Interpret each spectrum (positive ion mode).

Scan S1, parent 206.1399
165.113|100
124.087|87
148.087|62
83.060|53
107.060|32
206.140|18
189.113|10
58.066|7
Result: The ion is C10H16N5+. Estimated probability 1.00. It comes off at 11.8 min.
Annotated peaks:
m/z 206.140 precursor
m/z 189.113 C10H13N4+ (NH3 lost)
m/z 165.113 C8H13N4+ (C2H3N lost)
m/z 148.087 C8H10N3+ (C2H6N2 lost)
m/z 124.087 C6H10N3+ (C4H6N2 lost)
m/z 107.060 C6H7N2+ (C4H9N3 lost)
m/z 83.060 C4H7N2+ (C6H9N3 lost)
m/z 58.066 C3H8N+ (C7H8N4 lost)

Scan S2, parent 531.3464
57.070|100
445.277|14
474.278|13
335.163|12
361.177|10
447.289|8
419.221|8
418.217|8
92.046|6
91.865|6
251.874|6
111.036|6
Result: No confident match or formula. It comes off at 9.2 min.

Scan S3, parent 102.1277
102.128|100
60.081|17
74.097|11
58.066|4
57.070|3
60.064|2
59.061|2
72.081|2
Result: The ion is C6H16N+. Estimated probability 1.00. It comes off at 11.8 min.
Annotated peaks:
m/z 102.128 precursor
m/z 74.097 C4H12N+ (C2H4 lost)
m/z 72.081 C4H10N+ (C2H6 lost)
m/z 60.081 C3H10N+ (C3H6 lost)
m/z 58.066 C3H8N+ (C3H8 lost)
m/z 57.070 C4H9+ (C2H7N lost)

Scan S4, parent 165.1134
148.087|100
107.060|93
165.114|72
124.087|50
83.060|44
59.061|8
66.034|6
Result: The ion is C8H13N4+. Estimated probability 1.00. It comes off at 11.8 min.
Annotated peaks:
m/z 165.114 precursor
m/z 148.087 C8H10N3+ (NH3 lost)
m/z 124.087 C6H10N3+ (C2H3N lost)
m/z 107.060 C6H7N2+ (C2H6N2 lost)
m/z 83.060 C4H7N2+ (C4H6N2 lost)
m/z 66.034 C4H4N+ (C4H9N3 lost)
m/z 59.061 C2H7N2+ (C6H6N2 lost)

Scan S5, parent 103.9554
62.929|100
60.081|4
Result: Not annotated. It comes off at 11.7 min.

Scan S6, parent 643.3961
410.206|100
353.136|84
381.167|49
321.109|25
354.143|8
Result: Not annotated. It comes off at 9.3 min.

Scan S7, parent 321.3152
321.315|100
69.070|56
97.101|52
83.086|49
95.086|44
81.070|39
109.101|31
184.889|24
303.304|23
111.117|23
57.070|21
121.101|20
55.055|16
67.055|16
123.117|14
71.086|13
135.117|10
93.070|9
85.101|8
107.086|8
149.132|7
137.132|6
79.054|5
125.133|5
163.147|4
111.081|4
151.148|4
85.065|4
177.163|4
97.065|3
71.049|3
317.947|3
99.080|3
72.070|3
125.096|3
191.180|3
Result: The ion is C22H41O+. Likely class: Fatty Acyls. Estimated probability 1.00. It comes off at 9.1 min.
Annotated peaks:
m/z 321.315 precursor
m/z 303.304 C22H39+ (H2O lost)
m/z 191.180 C14H23+ (C8H18O lost)
m/z 177.163 C13H21+ (C9H20O lost)
m/z 163.147 C12H19+ (C10H22O lost)
m/z 151.148 C11H19+ (C11H22O lost)
m/z 149.132 C11H17+ (C11H24O lost)
m/z 137.132 C10H17+ (C12H24O lost)
m/z 135.117 C10H15+ (C12H26O lost)
m/z 125.133 C9H17+ (C13H24O lost)
m/z 125.096 C8H13O+ (C14H28 lost)
m/z 123.117 C9H15+ (C13H26O lost)
m/z 121.101 C9H13+
m/z 111.117 C8H15+
m/z 111.081 C7H11O+
m/z 109.101 C8H13+
m/z 107.086 C8H11+
m/z 99.080 C6H11O+
m/z 97.101 C7H13+
m/z 97.065 C6H9O+
m/z 95.086 C7H11+
m/z 93.070 C7H9+
m/z 85.101 C6H13+
m/z 85.065 C5H9O+
m/z 83.086 C6H11+
m/z 81.070 C6H9+
m/z 79.054 C6H7+
m/z 71.086 C5H11+
m/z 71.049 C4H7O+
m/z 69.070 C5H9+
m/z 67.055 C5H7+
m/z 57.070 C4H9+
m/z 55.055 C4H7+

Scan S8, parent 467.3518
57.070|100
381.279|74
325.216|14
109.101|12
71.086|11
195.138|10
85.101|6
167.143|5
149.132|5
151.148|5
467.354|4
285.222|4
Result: Ion formula probably C31H47O3+. Estimated probability 0.81. It comes off at 8.8 min.
Annotated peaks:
m/z 467.354 precursor
m/z 381.279 C26H37O2+ (C5H10O lost)
m/z 325.216 C22H29O2+ (C9H18O lost)
m/z 285.222 C20H29O+ (C11H18O2 lost)
m/z 195.138 C12H19O2+
m/z 167.143 C11H19O+
m/z 151.148 C11H19+
m/z 149.132 C11H17+
m/z 109.101 C8H13+
m/z 85.101 C6H13+
m/z 71.086 C5H11+
m/z 57.070 C4H9+

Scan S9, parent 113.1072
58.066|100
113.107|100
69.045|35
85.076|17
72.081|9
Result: Ion C6H13N2+, likely [M+H]+ of C6H12N2; structure open. Estimated probability 0.81. It comes off at 11.7 min.
Ranked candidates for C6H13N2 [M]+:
15% cyanomethyl-ethyl-dimethylazanium, CC[N+](C)(C)CC#N
85% none of these
Annotated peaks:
m/z 113.107 precursor
m/z 85.076 C4H9N2+ (C2H4 lost)
m/z 72.081 C4H10N+ (C2H3N lost)
m/z 69.045 C3H5N2+ (C3H8 lost)
m/z 58.066 C3H8N+ (C3H5N lost)

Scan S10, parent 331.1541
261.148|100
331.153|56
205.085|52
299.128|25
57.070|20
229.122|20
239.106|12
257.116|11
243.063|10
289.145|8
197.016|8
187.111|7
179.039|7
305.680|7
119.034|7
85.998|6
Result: The ion is C19H23O5+. Estimated probability 0.99. It comes off at 9.3 min.
Annotated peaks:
m/z 331.153 precursor
m/z 299.128 C18H19O4+ (CH4O lost)
m/z 289.145 C17H21O4+ (C2H2O lost)
m/z 261.148 C16H21O3+ (C3H2O2 lost)
m/z 257.116 C16H17O3+ (C3H6O2 lost)
m/z 239.106 C16H15O2+ (C3H8O3 lost)
m/z 229.122 C15H17O2+ (C4H6O3 lost)
m/z 205.085 C12H13O3+ (C7H10O2 lost)
m/z 187.111 C13H15O+ (C6H8O4 lost)
m/z 119.034 C4H7O4+
m/z 57.070 C4H9+

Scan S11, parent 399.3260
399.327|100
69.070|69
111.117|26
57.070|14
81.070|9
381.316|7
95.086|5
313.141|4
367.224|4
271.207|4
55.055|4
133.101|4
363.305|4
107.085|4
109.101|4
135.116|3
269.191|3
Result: The ion is C27H43O2+. Estimated probability 1.00. It comes off at 8.6 min.
Annotated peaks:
m/z 399.327 precursor
m/z 381.316 C27H41O+ (H2O lost)
m/z 363.305 C27H39+ (2 H2O lost)
m/z 133.101 C10H13+
m/z 111.117 C8H15+
m/z 109.101 C8H13+
m/z 107.085 C8H11+
m/z 95.086 C7H11+
m/z 81.070 C6H9+
m/z 69.070 C5H9+
m/z 57.070 C4H9+
m/z 55.055 C4H7+

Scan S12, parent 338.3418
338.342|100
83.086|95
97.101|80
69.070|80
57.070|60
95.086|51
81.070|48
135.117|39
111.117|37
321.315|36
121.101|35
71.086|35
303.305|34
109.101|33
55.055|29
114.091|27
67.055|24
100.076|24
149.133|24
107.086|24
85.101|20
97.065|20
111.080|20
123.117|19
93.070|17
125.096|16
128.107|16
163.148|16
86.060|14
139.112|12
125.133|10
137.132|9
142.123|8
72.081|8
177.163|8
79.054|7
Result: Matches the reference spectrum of FA 22:1 amide: C22H43NO, ion [M+H]+. It comes off at 9.1 min.
Annotated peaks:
m/z 338.342 precursor
m/z 321.315 C22H41O+ (NH3 lost)
m/z 303.305 C22H39+ (H2O + NH3 lost)
m/z 177.163 C13H21+ (C9H23NO lost)
m/z 163.148 C12H19+ (C10H25NO lost)
m/z 149.133 C11H17+ (C11H27NO lost)
m/z 142.123 C8H16NO+ (C14H28 lost)
m/z 139.112 C9H15O+ (C13H29N lost)
m/z 137.132 C10H17+
m/z 135.117 C10H15+
m/z 128.107 C7H14NO+
m/z 125.133 C9H17+
m/z 125.096 C8H13O+
m/z 123.117 C9H15+
m/z 121.101 C9H13+
m/z 114.091 C6H12NO+
m/z 111.117 C8H15+
m/z 111.080 C7H11O+
m/z 109.101 C8H13+
m/z 107.086 C8H11+
m/z 100.076 C5H10NO+
m/z 97.101 C7H13+
m/z 97.065 C6H9O+
m/z 95.086 C7H11+
m/z 93.070 C7H9+
m/z 86.060 C4H8NO+
m/z 85.101 C6H13+
m/z 83.086 C6H11+
m/z 81.070 C6H9+
m/z 79.054 C6H7+
m/z 71.086 C5H11+
m/z 69.070 C5H9+
m/z 67.055 C5H7+
m/z 57.070 C4H9+
m/z 55.055 C4H7+

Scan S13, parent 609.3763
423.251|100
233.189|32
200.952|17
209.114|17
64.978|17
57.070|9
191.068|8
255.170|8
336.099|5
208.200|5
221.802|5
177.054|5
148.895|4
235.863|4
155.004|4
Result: Not annotated. It comes off at 8.9 min.

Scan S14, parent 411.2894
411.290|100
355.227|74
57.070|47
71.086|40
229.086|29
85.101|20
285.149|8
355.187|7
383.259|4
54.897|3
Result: Ion formula probably C27H39O3+. Estimated probability 0.86. It comes off at 8.7 min.
Annotated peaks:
m/z 411.290 precursor
m/z 383.259 C25H35O3+ (C2H4 lost)
m/z 355.227 C23H31O3+ (C4H8 lost)
m/z 285.149 C18H21O3+ (C9H18 lost)
m/z 229.086 C14H13O3+ (C13H26 lost)
m/z 85.101 C6H13+
m/z 71.086 C5H11+
m/z 57.070 C4H9+

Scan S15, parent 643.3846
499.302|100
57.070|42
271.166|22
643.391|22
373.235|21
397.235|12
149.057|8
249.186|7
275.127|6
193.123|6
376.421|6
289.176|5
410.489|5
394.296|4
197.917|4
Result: Unknown. It comes off at 8.8 min.

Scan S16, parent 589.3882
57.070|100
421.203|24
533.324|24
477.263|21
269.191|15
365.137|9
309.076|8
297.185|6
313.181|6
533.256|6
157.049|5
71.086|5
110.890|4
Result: No confident match or formula. It comes off at 9.3 min.

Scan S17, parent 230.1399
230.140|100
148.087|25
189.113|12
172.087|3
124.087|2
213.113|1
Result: The ion is C12H16N5+. Likely class: Diazines. Estimated probability 1.00. It comes off at 11.8 min.
Annotated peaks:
m/z 230.140 precursor
m/z 213.113 C12H13N4+ (NH3 lost)
m/z 189.113 C10H13N4+ (C2H3N lost)
m/z 172.087 C10H10N3+ (C2H6N2 lost)
m/z 148.087 C8H10N3+ (C4H6N2 lost)
m/z 124.087 C6H10N3+ (C6H6N2 lost)

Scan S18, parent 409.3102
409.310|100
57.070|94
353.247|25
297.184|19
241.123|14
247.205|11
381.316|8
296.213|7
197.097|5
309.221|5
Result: The ion is C28H41O2+. Estimated probability 0.99. It comes off at 9.9 min.
Annotated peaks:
m/z 409.310 precursor
m/z 381.316 C27H41O+ (CO lost)
m/z 353.247 C24H33O2+ (C4H8 lost)
m/z 309.221 C22H29O+ (C6H12O lost)
m/z 297.184 C20H25O2+ (C8H16 lost)
m/z 247.205 C17H27O+ (C11H14O lost)
m/z 241.123 C16H17O2+ (C12H24 lost)
m/z 197.097 C14H13O+
m/z 57.070 C4H9+

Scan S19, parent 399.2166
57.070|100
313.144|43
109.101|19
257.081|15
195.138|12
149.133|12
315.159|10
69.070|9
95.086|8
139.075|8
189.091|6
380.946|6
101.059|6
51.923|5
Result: The ion is C24H31O5+. Estimated probability 0.96. It comes off at 8.7 min.
Annotated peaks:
m/z 315.159 C19H23O4+ (C5H8O lost)
m/z 313.144 C19H21O4+ (C5H10O lost)
m/z 257.081 C15H13O4+ (C9H18O lost)
m/z 195.138 C12H19O2+
m/z 189.091 C12H13O2+
m/z 149.133 C11H17+
m/z 139.075 C8H11O2+
m/z 109.101 C8H13+
m/z 101.059 C5H9O2+
m/z 95.086 C7H11+
m/z 69.070 C5H9+
m/z 57.070 C4H9+

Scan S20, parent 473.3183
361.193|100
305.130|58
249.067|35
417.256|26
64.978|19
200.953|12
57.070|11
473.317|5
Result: Ion C29H46O3P+, likely [M+H]+ of C29H45O3P; structure open. Likely class: Benzene and substituted derivatives. Estimated probability 0.90. It comes off at 9.1 min.
Ranked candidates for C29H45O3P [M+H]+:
25% CC(C)(C)c1ccc(OP(C)(=O)Oc2ccc(C(C)(C)C)cc2C(C)(C)C)c(C(C)(C)C)c1
14% bis(2,4-ditert-butylphenyl) methyl phosphite, COP(Oc1ccc(C(C)(C)C)cc1C(C)(C)C)Oc1ccc(C(C)(C)C)cc1C(C)(C)C
11% Cc1cc(C(C)(C)C)c(OP(O)Oc2ccc(C(C)(C)C)cc2C(C)(C)C)c(C(C)(C)C)c1
50% none of these
Annotated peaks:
m/z 473.317 precursor
m/z 417.256 C25H38O3P+ (C4H8 lost)
m/z 361.193 C21H30O3P+ (C8H16 lost)
m/z 305.130 C17H22O3P+ (C12H24 lost)
m/z 249.067 C13H14O3P+
m/z 57.070 C4H9+

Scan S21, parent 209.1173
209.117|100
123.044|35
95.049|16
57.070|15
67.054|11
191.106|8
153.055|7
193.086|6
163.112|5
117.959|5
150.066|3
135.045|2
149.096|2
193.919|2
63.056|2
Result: The ion is C12H17O3+. Estimated probability 1.00. It comes off at 8.8 min.
Annotated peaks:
m/z 209.117 precursor
m/z 193.086 C11H13O3+ (CH4 lost)
m/z 191.106 C12H15O2+ (H2O lost)
m/z 163.112 C11H15O+ (CH2O2 lost)
m/z 153.055 C8H9O3+ (C4H8 lost)
m/z 149.096 C10H13O+ (C2H4O2 lost)
m/z 135.045 C8H7O2+ (C4H10O lost)
m/z 123.044 C7H7O2+ (C5H10O lost)
m/z 95.049 C6H7O+ (C6H10O2 lost)
m/z 67.054 C5H7+ (C7H10O3 lost)
m/z 57.070 C4H9+ (C8H8O3 lost)

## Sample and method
Source given for the study: environmental samples
Mass spectrometer: Q Exactive
This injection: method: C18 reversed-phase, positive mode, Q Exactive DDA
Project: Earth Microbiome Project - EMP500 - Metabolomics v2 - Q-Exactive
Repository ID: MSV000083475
